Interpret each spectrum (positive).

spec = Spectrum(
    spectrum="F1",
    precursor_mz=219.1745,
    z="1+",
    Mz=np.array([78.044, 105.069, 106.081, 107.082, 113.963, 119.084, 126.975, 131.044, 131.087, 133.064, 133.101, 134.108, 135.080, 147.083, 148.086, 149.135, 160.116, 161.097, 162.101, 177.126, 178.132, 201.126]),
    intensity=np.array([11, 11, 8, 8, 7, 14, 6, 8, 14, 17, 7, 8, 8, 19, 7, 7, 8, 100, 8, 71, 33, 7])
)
The ion is C15H23O+. Estimated probability 0.98. RT = 8.1 min

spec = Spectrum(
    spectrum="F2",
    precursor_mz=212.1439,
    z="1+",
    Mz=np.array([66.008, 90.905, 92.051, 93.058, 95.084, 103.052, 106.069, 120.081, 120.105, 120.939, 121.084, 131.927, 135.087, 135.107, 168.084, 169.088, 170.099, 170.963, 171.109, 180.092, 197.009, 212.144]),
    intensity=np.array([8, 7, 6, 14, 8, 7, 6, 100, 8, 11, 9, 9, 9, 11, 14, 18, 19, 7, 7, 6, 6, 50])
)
Likely formula C15H17N ([M+H]+, ion C15H18N+). Class: Benzene and substituted derivatives. Estimated probability 0.94. RT = 6.3 min.
Ranked candidates for C15H17N [M+H]+: N-phenyl-4-propan-2-ylaniline, CC(C)c1ccc(Nc2ccccc2)cc1: 0.20; something else: 0.80

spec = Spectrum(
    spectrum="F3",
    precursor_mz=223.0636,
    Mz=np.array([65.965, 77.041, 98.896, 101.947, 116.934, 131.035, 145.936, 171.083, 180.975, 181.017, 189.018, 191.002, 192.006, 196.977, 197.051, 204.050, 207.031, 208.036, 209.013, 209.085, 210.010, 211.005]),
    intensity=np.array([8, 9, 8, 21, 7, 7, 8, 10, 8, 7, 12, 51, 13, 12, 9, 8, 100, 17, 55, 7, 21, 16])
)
Unknown. RT = 5.0 min

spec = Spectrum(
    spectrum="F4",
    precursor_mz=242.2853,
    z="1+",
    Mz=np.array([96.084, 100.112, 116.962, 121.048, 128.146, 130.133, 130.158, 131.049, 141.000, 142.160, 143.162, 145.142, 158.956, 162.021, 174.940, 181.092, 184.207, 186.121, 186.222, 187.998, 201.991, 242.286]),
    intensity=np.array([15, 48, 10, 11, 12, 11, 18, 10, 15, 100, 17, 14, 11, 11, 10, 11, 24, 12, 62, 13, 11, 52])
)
The ion is C16H36N+. Estimated probability 0.98. RT = 4.9 min

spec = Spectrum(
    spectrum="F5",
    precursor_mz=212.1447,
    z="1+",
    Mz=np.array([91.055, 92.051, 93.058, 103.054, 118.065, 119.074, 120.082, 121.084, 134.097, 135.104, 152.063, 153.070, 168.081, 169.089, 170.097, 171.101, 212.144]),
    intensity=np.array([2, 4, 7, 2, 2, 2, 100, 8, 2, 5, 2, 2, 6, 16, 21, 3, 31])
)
Likely formula C15H17N ([M+H]+, ion C15H18N+). Class: Benzene and substituted derivatives. Estimated probability 0.99. RT = 7.2 min.
Ranked candidates for C15H17N [M+H]+: N-phenyl-4-propan-2-ylaniline, CC(C)c1ccc(Nc2ccccc2)cc1: 0.60; something else: 0.40

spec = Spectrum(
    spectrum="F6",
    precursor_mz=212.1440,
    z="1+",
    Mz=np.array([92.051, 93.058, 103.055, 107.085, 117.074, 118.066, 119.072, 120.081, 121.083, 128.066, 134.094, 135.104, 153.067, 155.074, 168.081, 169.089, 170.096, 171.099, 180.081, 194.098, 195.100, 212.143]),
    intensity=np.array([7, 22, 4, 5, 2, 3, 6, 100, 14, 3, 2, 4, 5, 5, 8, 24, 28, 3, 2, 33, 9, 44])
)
Likely formula C15H17N ([M+H]+, ion C15H18N+). Estimated probability 0.91. RT = 6.6 min

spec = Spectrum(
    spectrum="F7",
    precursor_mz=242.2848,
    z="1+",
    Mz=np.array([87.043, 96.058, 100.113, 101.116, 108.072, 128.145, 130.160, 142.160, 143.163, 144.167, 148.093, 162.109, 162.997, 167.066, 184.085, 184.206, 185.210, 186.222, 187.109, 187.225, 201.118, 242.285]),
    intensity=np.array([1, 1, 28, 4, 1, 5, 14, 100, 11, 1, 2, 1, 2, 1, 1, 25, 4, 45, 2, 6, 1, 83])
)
[M]+ of C16H36N: Tetrabutylammonium, CCCC[N+](CCCC)(CCCC)CCCC, or an isomer much like it. Estimated probability 0.96. RT = 11.0 min.
Ranked candidates for C16H36N [M]+: Tetrabutylammonium, CCCC[N+](CCCC)(CCCC)CCCC: 0.48; something else: 0.52

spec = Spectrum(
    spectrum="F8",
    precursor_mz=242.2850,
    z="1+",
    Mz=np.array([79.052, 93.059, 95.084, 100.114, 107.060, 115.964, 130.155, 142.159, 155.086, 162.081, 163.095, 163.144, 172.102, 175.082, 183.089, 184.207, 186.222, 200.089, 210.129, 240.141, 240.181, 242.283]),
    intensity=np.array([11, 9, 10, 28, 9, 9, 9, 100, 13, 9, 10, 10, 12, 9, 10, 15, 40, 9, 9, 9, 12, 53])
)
The ion is C16H36N+. Estimated probability 0.99. RT = 10.8 min

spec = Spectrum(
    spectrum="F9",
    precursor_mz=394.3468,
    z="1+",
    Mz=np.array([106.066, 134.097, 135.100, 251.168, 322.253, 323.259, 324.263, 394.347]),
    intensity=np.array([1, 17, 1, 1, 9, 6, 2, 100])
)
Tentative: DODPA (C28H43N, [M+H]+), CC(C)(C)CC(C)(C)c1ccc(Nc2ccc(C(C)(C)CC(C)(C)C)cc2)cc1, or a close isomer. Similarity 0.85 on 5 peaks. RT = 10.1 min

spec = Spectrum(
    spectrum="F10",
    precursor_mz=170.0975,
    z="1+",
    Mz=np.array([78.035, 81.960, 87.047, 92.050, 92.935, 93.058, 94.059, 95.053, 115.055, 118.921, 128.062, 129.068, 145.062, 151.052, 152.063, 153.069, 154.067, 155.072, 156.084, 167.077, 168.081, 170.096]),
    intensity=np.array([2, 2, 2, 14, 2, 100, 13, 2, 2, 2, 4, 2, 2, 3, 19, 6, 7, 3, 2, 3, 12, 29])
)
The ion is C12H12N+. Class: Benzene and substituted derivatives. Estimated probability 1.00. RT = 6.1 min

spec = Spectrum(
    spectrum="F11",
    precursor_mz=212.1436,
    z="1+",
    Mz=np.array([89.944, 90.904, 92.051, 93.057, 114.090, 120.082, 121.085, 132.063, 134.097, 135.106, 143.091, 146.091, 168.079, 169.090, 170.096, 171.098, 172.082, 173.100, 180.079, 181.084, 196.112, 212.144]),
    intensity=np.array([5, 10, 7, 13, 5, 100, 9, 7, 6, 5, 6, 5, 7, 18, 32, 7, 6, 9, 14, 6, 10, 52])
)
Likely formula C15H17N ([M+H]+, ion C15H18N+). Estimated probability 0.94. RT = 10.4 min.
Ranked candidates for C15H17N [M+H]+: N-phenyl-4-propan-2-ylaniline, CC(C)c1ccc(Nc2ccccc2)cc1: 0.20; 2-(4-phenylbutyl)pyridine, c1ccc(CCCCc2ccccn2)cc1: 0.15; something else: 0.65

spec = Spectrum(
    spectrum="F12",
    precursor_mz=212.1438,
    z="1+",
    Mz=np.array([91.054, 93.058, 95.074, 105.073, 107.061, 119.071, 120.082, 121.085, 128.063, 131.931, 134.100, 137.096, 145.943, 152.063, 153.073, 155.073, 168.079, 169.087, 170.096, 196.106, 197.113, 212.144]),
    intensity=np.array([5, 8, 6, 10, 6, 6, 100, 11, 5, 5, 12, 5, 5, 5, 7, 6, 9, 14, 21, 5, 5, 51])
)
Likely formula C15H17N ([M+H]+, ion C15H18N+). Estimated probability 0.96. RT = 9.8 min.
Ranked candidates for C15H17N [M+H]+: N-phenyl-4-propan-2-ylaniline, CC(C)c1ccc(Nc2ccccc2)cc1: 0.20; something else: 0.80

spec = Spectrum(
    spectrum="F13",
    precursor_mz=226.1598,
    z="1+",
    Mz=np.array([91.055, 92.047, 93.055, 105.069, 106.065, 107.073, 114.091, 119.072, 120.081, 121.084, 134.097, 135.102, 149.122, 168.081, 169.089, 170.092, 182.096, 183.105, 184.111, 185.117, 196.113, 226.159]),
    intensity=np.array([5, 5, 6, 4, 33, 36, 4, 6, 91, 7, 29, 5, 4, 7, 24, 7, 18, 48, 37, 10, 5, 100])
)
The ion is C16H20N+. Estimated probability 1.00. RT = 7.5 min

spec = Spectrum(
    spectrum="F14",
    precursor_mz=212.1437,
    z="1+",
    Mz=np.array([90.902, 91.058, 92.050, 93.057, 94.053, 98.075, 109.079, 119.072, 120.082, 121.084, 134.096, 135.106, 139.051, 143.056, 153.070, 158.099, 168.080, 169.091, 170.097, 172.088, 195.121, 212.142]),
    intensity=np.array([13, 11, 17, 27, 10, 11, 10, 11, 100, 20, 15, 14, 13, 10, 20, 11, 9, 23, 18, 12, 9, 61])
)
Likely formula C15H17N ([M+H]+, ion C15H18N+). Class: Benzene and substituted derivatives. Estimated probability 0.91. RT = 9.3 min.
Ranked candidates for C15H17N [M+H]+: N-phenyl-4-propan-2-ylaniline, CC(C)c1ccc(Nc2ccccc2)cc1: 0.20; N-phenyl-3-propan-2-ylaniline, CC(C)c1cccc(Nc2ccccc2)c1: 0.04; something else: 0.76

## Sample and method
Acquired on: maXis
Study design: Bacillus subtilis and Bacillus pumilus were inoculated with maize seed coat in soil and agar, and the rhizosphere was extracted with 80% methanol. The design compares inoculated samples with an LB-only control and soil-and-agar background.
Run type: blank
Method: C18 column, positive mode, maXis
Project: 2015 10 05 BacilliInteractions
